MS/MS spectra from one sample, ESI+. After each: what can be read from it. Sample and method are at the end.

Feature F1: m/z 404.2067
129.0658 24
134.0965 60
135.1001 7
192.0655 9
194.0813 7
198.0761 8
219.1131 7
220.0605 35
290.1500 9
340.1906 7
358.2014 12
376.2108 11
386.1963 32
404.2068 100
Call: Likely formula C22H29NO6 ([M+H]+, ion C22H30NO6+). tR 4.4 min.
Fragment ions: 134.0965 C9H12N+; 192.0655 C10H10NO3+; 194.0813 C10H12NO3+; 198.0761 C9H12NO4+; 220.0605 C11H10NO4+ (loss of C11H20O2); 340.1906 C21H26NO3+ (loss of CH2O2 + H2O); 358.2014 C21H28NO4+ (loss of CH2O2); 376.2108 C21H30NO5+ (loss of CO); 386.1963 C22H28NO5+ (loss of H2O); 404.2068 C22H30NO6+ precursor

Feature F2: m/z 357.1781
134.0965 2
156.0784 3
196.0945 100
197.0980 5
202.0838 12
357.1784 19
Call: Likely formula C18H26N2O4 ([M+Na]+, ion C18H26N2NaO4+). tR 4.4 min.
Fragment ions: 196.0945 C8H15NNaO3+ (loss of C10H11NO); 202.0838 C10H13NNaO2+ (loss of C8H13NO2); 357.1784 C18H26N2NaO4+ precursor
Possible structures for C18H26N2O4 [M+Na]+ (probability): 0.28 Simplicilliumtide H, CCC(C)C(NC(C)=O)C(=O)N(C)C(Cc1ccccc1)C(=O)O; 0.10 CC(=O)NC(CC(C)C)C(=O)N(C)C(Cc1ccccc1)C(=O)O (in silico); 0.06 CC(NC(=O)C(C)(C)C)C(=O)N(C)C(Cc1ccccc1)C(=O)O; 0.56 something else

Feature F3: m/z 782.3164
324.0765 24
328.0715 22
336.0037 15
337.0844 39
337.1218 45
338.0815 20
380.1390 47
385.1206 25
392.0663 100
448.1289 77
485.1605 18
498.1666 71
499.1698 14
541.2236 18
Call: Unassigned. tR 4.4 min.

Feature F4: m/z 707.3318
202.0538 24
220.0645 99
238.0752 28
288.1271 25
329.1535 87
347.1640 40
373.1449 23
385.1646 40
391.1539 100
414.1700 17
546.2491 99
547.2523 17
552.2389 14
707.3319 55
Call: Unknown. tR 4.4 min.

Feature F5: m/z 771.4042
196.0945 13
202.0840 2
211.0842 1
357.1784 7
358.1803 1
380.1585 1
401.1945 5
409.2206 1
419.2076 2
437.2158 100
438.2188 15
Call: No confident match or formula. tR 4.4 min.

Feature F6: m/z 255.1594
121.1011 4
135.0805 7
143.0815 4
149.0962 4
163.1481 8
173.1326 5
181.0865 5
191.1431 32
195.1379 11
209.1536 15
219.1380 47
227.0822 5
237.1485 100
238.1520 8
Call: Likely formula C14H22O4 ([M+H]+, ion C14H23O4+). tR 4.5 min.
Fragment ions: 135.0805 C9H11O+ (loss of C5H12O3); 149.0962 C10H13O+ (loss of C4H10O3); 163.1481 C12H19+ (loss of C2H4O4); 173.1326 C13H17+ (loss of CH6O4); 181.0865 C10H13O3+ (loss of C4H10O); 191.1431 C13H19O+ (loss of CH2O2 + H2O); 195.1379 C12H19O2+ (loss of C2H4O2); 209.1536 C13H21O2+ (loss of CH2O2); 219.1380 C14H19O2+ (loss of 2 H2O); 237.1485 C14H21O3+ (loss of H2O)

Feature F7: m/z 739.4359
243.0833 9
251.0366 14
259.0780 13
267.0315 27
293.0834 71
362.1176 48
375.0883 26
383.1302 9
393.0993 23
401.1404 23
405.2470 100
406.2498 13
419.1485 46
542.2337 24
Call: Not annotated. tR 4.5 min.

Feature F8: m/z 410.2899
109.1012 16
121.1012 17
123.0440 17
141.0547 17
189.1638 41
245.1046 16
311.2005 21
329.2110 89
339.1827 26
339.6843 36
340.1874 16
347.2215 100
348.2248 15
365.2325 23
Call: Likely formula C23H36O5 ([M+NH4]+, ion C23H40NO5+). tR 4.5 min.
Fragment ions: 109.1012 C8H13+; 123.0440 C7H7O2+; 141.0547 C7H9O3+; 189.1638 C14H21+; 311.2005 C21H27O2+ (loss of C2H13NO3); 329.2110 C21H29O3+ (loss of C2H11NO2); 347.2215 C21H31O4+ (loss of C2H9NO); 365.2325 C21H33O5+ (loss of C2H7N)

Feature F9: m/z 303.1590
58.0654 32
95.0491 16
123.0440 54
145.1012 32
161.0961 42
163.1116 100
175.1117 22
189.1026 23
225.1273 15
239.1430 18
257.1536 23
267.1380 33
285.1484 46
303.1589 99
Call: The ion is C18H23O4+. tR 4.5 min.
Fragment ions: 95.0491 C6H7O+; 123.0440 C7H7O2+ (loss of C11H16O2); 145.1012 C11H13+ (loss of C7H10O4); 161.0961 C11H13O+ (loss of C7H10O3); 163.1116 C11H15O+ (loss of C7H8O3); 175.1117 C12H15O+ (loss of C6H8O3); 225.1273 C16H17O+ (loss of C2H6O3); 239.1430 C17H19O+ (loss of CH2O2 + H2O); 257.1536 C17H21O2+ (loss of CH2O2); 267.1380 C18H19O2+ (loss of 2 H2O); 285.1484 C18H21O3+ (loss of H2O); 303.1589 C18H23O4+ precursor

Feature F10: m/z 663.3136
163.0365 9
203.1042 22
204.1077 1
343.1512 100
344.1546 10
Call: The ion is C36H48NaO10+. tR 4.5 min.
Fragment ions: 163.0365 C7H8NaO3+; 203.1042 C11H16NaO2+; 343.1512 C18H24NaO5+

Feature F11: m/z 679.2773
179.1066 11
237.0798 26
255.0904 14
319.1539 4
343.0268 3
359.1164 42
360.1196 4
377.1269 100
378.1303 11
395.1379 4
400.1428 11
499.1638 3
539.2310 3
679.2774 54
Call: Unknown. tR 4.5 min.

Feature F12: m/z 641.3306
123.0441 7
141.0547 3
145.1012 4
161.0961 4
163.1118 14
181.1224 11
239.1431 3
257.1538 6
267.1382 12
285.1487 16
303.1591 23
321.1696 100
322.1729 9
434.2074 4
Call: The ion is C36H49O10+. tR 4.5 min.
Fragment ions: 123.0441 C7H7O2+; 163.1118 C11H15O+; 181.1224 C11H17O2+; 257.1538 C17H21O2+; 267.1382 C18H19O2+; 285.1487 C18H21O3+; 303.1591 C18H23O4+; 321.1696 C18H25O5+

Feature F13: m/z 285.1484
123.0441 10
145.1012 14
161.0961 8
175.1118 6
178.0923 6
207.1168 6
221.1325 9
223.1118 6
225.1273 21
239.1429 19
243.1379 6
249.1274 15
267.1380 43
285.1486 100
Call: The ion is C18H21O3+. tR 4.5 min.
Fragment ions: 123.0441 C7H7O2+ (loss of C11H14O); 145.1012 C11H13+ (loss of C7H8O3); 161.0961 C11H13O+ (loss of C7H8O2); 175.1118 C12H15O+ (loss of C6H6O2); 207.1168 C16H15+ (loss of C2H6O3); 221.1325 C17H17+ (loss of CH2O2 + H2O); 223.1118 C16H15O+ (loss of C2H6O2); 225.1273 C16H17O+ (loss of C2H4O2); 239.1429 C17H19O+ (loss of CH2O2); 243.1379 C16H19O2+ (loss of C2H2O); 249.1274 C18H17O+ (loss of 2 H2O); 267.1380 C18H19O2+ (loss of H2O); 285.1486 C18H21O3+ precursor

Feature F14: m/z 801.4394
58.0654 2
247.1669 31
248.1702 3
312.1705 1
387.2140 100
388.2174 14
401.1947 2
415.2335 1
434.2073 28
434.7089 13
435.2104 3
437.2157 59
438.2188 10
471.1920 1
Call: No confident match or formula. tR 4.5 min.

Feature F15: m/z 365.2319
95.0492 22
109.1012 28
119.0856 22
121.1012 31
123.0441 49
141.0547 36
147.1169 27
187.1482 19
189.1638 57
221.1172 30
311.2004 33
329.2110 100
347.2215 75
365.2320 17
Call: Likely formula C21H32O5 ([M+H]+, ion C21H33O5+). tR 4.6 min.
Fragment ions: 95.0492 C6H7O+; 109.1012 C8H13+; 119.0856 C9H11+; 123.0441 C7H7O2+; 141.0547 C7H9O3+; 147.1169 C11H15+; 187.1482 C14H19+ (loss of C7H14O5); 189.1638 C14H21+ (loss of C7H12O5); 221.1172 C13H17O3+ (loss of C8H16O2); 311.2004 C21H27O2+ (loss of 3 H2O); 329.2110 C21H29O3+ (loss of 2 H2O); 347.2215 C21H31O4+ (loss of H2O); 365.2320 C21H33O5+ precursor

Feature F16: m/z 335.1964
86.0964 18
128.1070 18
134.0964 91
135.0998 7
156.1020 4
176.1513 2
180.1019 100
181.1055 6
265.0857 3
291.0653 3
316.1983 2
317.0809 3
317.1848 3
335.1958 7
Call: Likely formula C18H26N2O4 ([M+H]+, ion C18H27N2O4+). Likely class: Carboxylic acids and derivatives. tR 4.6 min.
Fragment ions: 86.0964 C5H12N+; 128.1070 C7H14NO+; 134.0964 C9H12N+; 156.1020 C8H14NO2+ (loss of C10H13NO2); 180.1019 C10H14NO2+ (loss of C8H13NO2); 335.1958 C18H27N2O4+ precursor
Possible structures for C18H26N2O4 [M+H]+ (probability): 0.24 Simplicilliumtide H, CCC(C)C(NC(C)=O)C(=O)N(C)C(Cc1ccccc1)C(=O)O; 0.06 CC(=O)NC(CC(C)C)C(=O)N(C)C(Cc1ccccc1)C(=O)O (in silico); 0.70 something else

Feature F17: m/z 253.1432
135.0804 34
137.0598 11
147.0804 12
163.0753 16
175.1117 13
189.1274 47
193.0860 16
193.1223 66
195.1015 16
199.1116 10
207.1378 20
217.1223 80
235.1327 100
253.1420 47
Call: Likely formula C14H20O4 ([M+H]+, ion C14H21O4+). tR 4.7 min.
Fragment ions: 135.0804 C9H11O+ (loss of C5H10O3); 137.0598 C8H9O2+ (loss of C6H12O2); 147.0804 C10H11O+ (loss of C4H10O3); 163.0753 C10H11O2+ (loss of C4H10O2); 175.1117 C12H15O+ (loss of C2H6O3); 189.1274 C13H17O+ (loss of CH2O2 + H2O); 193.0860 C11H13O3+ (loss of C3H8O); 193.1223 C12H17O2+ (loss of C2H4O2); 195.1015 C11H15O3+ (loss of C3H6O); 199.1116 C14H15O+ (loss of 3 H2O); 207.1378 C13H19O2+ (loss of CH2O2); 217.1223 C14H17O2+ (loss of 2 H2O); 235.1327 C14H19O3+ (loss of H2O); 253.1420 C14H21O4+ precursor

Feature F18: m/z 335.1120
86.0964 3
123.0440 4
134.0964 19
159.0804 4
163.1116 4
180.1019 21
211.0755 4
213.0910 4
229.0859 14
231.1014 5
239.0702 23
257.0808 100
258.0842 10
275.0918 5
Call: Likely formula C17H18O7 ([M+H]+, ion C17H19O7+). tR 4.7 min.
Fragment ions: 159.0804 C11H11O+ (loss of C6H8O6); 163.1116 C11H15O+ (loss of C6H4O6); 213.0910 C14H13O2+ (loss of C3H6O5); 229.0859 C14H13O3+ (loss of C3H6O4); 231.1014 C14H15O3+ (loss of C3H4O4); 239.0702 C15H11O3+ (loss of C2H8O4); 257.0808 C15H13O4+ (loss of C2H6O3); 275.0918 C15H15O5+ (loss of C2H4O2)

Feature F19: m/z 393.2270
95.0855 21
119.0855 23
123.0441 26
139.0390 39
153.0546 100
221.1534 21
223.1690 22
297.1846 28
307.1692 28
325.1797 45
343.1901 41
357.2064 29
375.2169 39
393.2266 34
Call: The ion is C22H33O6+. tR 4.7 min.
Fragment ions: 95.0855 C7H11+; 119.0855 C9H11+; 123.0441 C7H7O2+; 139.0390 C7H7O3+; 153.0546 C8H9O3+; 221.1534 C14H21O2+ (loss of C8H12O4); 223.1690 C14H23O2+ (loss of C8H10O4); 297.1846 C20H25O2+ (loss of C2H8O4); 307.1692 C21H23O2+ (loss of CH10O4); 325.1797 C21H25O3+ (loss of CH8O3); 343.1901 C21H27O4+ (loss of CH6O2); 357.2064 C22H29O4+ (loss of 2 H2O); 375.2169 C22H31O5+ (loss of H2O); 393.2266 C22H33O6+ precursor

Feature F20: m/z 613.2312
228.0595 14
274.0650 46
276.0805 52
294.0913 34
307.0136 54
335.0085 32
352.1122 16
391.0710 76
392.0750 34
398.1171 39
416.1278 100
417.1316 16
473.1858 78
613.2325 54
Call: Unknown. tR 4.7 min.

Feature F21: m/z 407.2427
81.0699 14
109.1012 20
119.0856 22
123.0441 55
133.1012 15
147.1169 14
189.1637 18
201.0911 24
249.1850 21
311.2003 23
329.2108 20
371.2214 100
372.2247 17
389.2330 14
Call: The ion is C23H35O6+. tR 4.7 min.
Fragment ions: 81.0699 C6H9+; 109.1012 C8H13+; 119.0856 C9H11+; 123.0441 C7H7O2+; 133.1012 C10H13+; 147.1169 C11H15+; 189.1637 C14H21+; 201.0911 C13H13O2+; 249.1850 C16H25O2+ (loss of C7H10O4); 311.2003 C21H27O2+ (loss of C2H8O4); 329.2108 C21H29O3+ (loss of C2H6O3); 371.2214 C23H31O4+ (loss of 2 H2O); 389.2330 C23H33O5+ (loss of H2O)

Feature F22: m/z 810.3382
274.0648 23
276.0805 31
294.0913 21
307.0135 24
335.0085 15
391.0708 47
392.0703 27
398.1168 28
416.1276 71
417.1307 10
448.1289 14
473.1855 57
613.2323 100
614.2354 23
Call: Unknown. tR 4.8 min.

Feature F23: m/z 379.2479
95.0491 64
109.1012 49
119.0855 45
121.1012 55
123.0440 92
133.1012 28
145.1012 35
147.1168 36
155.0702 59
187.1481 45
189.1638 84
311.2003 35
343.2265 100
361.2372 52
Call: The ion is C22H35O5+. tR 4.8 min.
Fragment ions: 95.0491 C6H7O+; 109.1012 C8H13+; 119.0855 C9H11+; 123.0440 C7H7O2+; 133.1012 C10H13+; 145.1012 C11H13+; 147.1168 C11H15+; 155.0702 C8H11O3+; 187.1481 C14H19+ (loss of C8H16O5); 189.1638 C14H21+ (loss of C8H14O5); 311.2003 C21H27O2+ (loss of CH8O3); 343.2265 C22H31O3+ (loss of 2 H2O); 361.2372 C22H33O4+ (loss of H2O)

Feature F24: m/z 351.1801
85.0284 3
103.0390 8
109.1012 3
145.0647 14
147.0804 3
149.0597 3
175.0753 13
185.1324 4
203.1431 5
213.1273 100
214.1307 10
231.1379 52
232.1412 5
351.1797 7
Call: Likely formula C19H26O6 ([M+H]+, ion C19H27O6+). tR 4.8 min.
Fragment ions: 103.0390 C4H7O3+; 145.0647 C10H9O+; 175.0753 C11H11O2+ (loss of C8H16O4); 203.1431 C14H19O+ (loss of C5H8O5); 213.1273 C15H17O+ (loss of C4H10O5); 231.1379 C15H19O2+ (loss of C4H8O4); 351.1797 C19H27O6+ precursor

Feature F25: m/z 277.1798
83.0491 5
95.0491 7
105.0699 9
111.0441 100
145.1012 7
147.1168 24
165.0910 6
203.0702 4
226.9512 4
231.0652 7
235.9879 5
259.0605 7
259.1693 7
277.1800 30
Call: The ion is C17H25O3+. tR 4.8 min.
Fragment ions: 83.0491 C5H7O+ (loss of C12H18O2); 95.0491 C6H7O+ (loss of C11H18O2); 105.0699 C8H9+ (loss of C9H16O3); 111.0441 C6H7O2+ (loss of C11H18O); 145.1012 C11H13+ (loss of C6H12O3); 147.1168 C11H15+ (loss of C6H10O3); 165.0910 C10H13O2+ (loss of C7H12O); 259.1693 C17H23O2+ (loss of H2O); 277.1800 C17H25O3+ precursor

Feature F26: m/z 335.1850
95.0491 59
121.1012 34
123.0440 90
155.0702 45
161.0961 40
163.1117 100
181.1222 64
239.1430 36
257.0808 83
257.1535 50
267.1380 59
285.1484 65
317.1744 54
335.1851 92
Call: Likely formula C19H26O5 ([M+H]+, ion C19H27O5+). tR 4.8 min.
Fragment ions: 95.0491 C6H7O+; 123.0440 C7H7O2+; 155.0702 C8H11O3+ (loss of C11H16O2); 161.0961 C11H13O+ (loss of C8H14O4); 163.1117 C11H15O+ (loss of C8H12O4); 181.1222 C11H17O2+ (loss of C8H10O3); 239.1430 C17H19O+ (loss of C2H8O4); 257.1535 C17H21O2+ (loss of C2H6O3); 267.1380 C18H19O2+ (loss of CH8O3); 285.1484 C18H21O3+ (loss of CH6O2); 317.1744 C19H25O4+ (loss of H2O); 335.1851 C19H27O5+ precursor
Possible structures for C19H26O5 [M+H]+ (probability): 0.06 Methyl nortricycloalternarate, COC(=O)CCC(C)C1=CCC2(C)OC3=C(CC12)C(=O)CCC3O; 0.04 COC1CCC(=O)C2=C1OC1(C)CC=C(C(C)CCC(=O)O)C1C2 (in silico); 0.90 something else

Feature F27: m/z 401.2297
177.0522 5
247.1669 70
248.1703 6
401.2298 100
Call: Likely formula C22H34O5 ([M+Na]+, ion C22H34NaO5+). tR 4.8 min.
Fragment ions: 177.0522 C8H10NaO3+; 247.1669 C14H24NaO2+ (loss of C8H10O3); 401.2298 C22H34NaO5+ precursor
Possible structures for C22H34O5 [M+Na]+ (probability): 0.09 Tricycloalternarene 7b, COC1CCC2=C(CC3C(C(C)CCC(O)C(C)(C)O)=CCC3(C)O2)C1=O; 0.07 Tricycloalternarene 7a, COC1CCC(=O)C2=C1OC1(C)CC=C(C(C)CCC(O)C(C)(C)O)C1C2; 0.84 something else

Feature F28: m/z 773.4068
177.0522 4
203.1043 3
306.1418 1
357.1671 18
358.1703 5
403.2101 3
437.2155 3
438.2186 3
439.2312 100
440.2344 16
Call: No confident match or formula. tR 4.8 min.

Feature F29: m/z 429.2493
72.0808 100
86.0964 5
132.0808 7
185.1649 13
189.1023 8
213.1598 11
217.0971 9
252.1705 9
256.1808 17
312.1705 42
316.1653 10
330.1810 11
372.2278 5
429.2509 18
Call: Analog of Tentoxin (CC(C)CC1NC(=O)C(C)N(C)C(=O)CNC(=O)C(=Cc2ccccc2)N(C)C1=O); mass difference +14.0157, +CH2. Formula C23H32N4O4, [M+H]+. The link is tentative. tR 4.8 min.
Fragment ions: 72.0808 C4H10N+; 86.0964 C5H12N+; 132.0808 C9H10N+; 185.1649 C10H21N2O+; 189.1023 C11H13N2O+; 213.1598 C11H21N2O2+; 217.0971 C12H13N2O2+; 252.1705 C13H22N3O2+ (loss of C10H11NO2); 256.1808 C16H22N3+ (loss of C7H11NO4); 312.1705 C18H22N3O2+ (loss of C5H11NO2); 316.1653 C17H22N3O3+ (loss of C6H11NO); 330.1810 C18H24N3O3+ (loss of C5H9NO); 372.2278 C21H30N3O3+ (loss of C2H3NO); 429.2509 C23H33N4O4+ precursor

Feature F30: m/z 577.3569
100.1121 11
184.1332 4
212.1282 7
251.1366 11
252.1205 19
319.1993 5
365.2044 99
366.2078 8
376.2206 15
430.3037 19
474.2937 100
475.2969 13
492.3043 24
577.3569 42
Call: Likely formula C28H50N4O7 ([M+Na]+, ion C28H50N4NaO7+). tR 4.8 min.
Fragment ions: 100.1121 C6H14N+; 212.1282 C11H18NO3+; 251.1366 C11H20N2NaO3+; 252.1205 C11H19NNaO4+; 319.1993 C16H28N2NaO3+; 376.2206 C18H31N3NaO4+; 430.3037 C23H41N3NaO3+ (loss of C5H9NO4); 474.2937 C24H41N3NaO5+ (loss of C4H9NO2); 492.3043 C24H43N3NaO6+ (loss of C4H7NO); 577.3569 C28H50N4NaO7+ precursor

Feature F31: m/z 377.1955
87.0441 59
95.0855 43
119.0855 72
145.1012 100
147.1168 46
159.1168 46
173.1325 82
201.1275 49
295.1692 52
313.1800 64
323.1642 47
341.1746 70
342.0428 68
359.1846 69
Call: The ion is C21H29O6+. tR 4.8 min.
Fragment ions: 87.0441 C4H7O2+; 95.0855 C7H11+; 119.0855 C9H11+; 145.1012 C11H13+; 147.1168 C11H15+; 159.1168 C12H15+; 173.1325 C13H17+; 201.1275 C14H17O+ (loss of C7H12O5); 295.1692 C20H23O2+ (loss of CH6O4); 313.1800 C20H25O3+ (loss of CH2O2 + H2O); 323.1642 C21H23O3+ (loss of 3 H2O); 341.1746 C21H25O4+ (loss of 2 H2O); 359.1846 C21H27O5+ (loss of H2O)

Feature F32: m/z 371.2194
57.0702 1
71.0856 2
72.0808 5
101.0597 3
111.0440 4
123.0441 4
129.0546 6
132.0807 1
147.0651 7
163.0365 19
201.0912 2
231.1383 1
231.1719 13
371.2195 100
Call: Likely formula C21H32O4 ([M+Na]+, ion C21H32NaO4+). tR 4.8 min.
Fragment ions: 57.0702 C4H9+; 71.0856 C5H11+; 101.0597 C5H9O2+; 111.0440 C6H7O2+; 123.0441 C7H7O2+; 129.0546 C6H9O3+; 147.0651 C6H11O4+; 163.0365 C7H8NaO3+; 201.0912 C13H13O2+ (loss of C8H19NaO2); 231.1383 C15H19O2+ (loss of C6H13NaO2); 231.1719 C14H24NaO+ (loss of C7H8O3); 371.2195 C21H32NaO4+ precursor

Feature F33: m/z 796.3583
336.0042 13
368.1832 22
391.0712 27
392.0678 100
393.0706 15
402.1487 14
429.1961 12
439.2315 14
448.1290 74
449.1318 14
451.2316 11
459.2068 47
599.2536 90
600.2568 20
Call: Unassigned. tR 4.8 min.

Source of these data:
Source: Alternaria
Instrument: Q Exactive
Extract: ethyl acetate
Time: 3 weeks
Material: fungal culture extract
Method: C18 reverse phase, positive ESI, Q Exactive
Title: Chemical and Genetic Fungal Diversity
MassIVE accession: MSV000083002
